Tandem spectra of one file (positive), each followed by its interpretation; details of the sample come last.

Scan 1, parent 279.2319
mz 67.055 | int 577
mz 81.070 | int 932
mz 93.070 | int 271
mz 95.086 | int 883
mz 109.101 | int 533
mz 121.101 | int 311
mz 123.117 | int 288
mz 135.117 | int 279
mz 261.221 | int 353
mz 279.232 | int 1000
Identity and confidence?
The ion is C18H31O2+. It comes off at 304 s.
Annotated peaks: 67.055: C5H7+; 81.070: C6H9+; 93.070: C7H9+; 95.086: C7H11+; 109.101: C8H13+; 123.117: C9H15+; 261.221: C18H29O+ (loss of H2O); 279.232: C18H31O2+ (precursor)

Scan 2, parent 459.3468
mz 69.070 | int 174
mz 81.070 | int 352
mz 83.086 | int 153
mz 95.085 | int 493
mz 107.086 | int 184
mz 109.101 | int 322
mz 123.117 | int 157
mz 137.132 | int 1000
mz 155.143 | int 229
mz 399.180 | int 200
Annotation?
The ion is C29H47O4+. It comes off at 302 s.
Annotated peaks: 69.070: C5H9+; 81.070: C6H9+; 83.086: C6H11+; 95.085: C7H11+; 107.086: C8H11+; 109.101: C8H13+; 123.117: C9H15+; 137.132: C10H17+; 155.143: C10H19O+

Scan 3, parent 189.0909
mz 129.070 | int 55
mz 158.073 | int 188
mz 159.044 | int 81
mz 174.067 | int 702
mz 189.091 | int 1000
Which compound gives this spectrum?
The ion is C12H13O2+. It comes off at 304 s.
Annotated peaks: 129.070: C10H9+ (loss of C2H4O2); 158.073: C11H10O+•; 159.044: C10H7O2+ (loss of C2H6); 174.067: C11H10O2+•; 189.091: C12H13O2+ (precursor)

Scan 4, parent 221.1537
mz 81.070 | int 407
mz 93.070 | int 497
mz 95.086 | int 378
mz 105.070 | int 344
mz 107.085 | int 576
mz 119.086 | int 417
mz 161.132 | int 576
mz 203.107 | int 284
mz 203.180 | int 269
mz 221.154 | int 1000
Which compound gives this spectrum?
The ion is C14H21O2+. It comes off at 302 s.
Annotated peaks: 81.070: C6H9+; 93.070: C7H9+; 95.086: C7H11+; 105.070: C8H9+; 107.085: C8H11+; 119.086: C9H11+; 161.132: C12H17+ (loss of C2H4O2); 221.154: C14H21O2+ (precursor)

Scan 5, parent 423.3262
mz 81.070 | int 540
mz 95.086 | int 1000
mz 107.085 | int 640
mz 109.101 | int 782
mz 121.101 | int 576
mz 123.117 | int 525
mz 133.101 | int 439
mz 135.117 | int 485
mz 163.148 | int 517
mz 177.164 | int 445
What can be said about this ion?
The ion is C29H43O2+. It comes off at 301 s.
Annotated peaks: 81.070: C6H9+; 95.086: C7H11+; 107.085: C8H11+; 109.101: C8H13+; 123.117: C9H15+; 163.148: C12H19+; 177.164: C13H21+

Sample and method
Source given for the study: environmental samples
Mass spectrometer: Q Exactive
Sample: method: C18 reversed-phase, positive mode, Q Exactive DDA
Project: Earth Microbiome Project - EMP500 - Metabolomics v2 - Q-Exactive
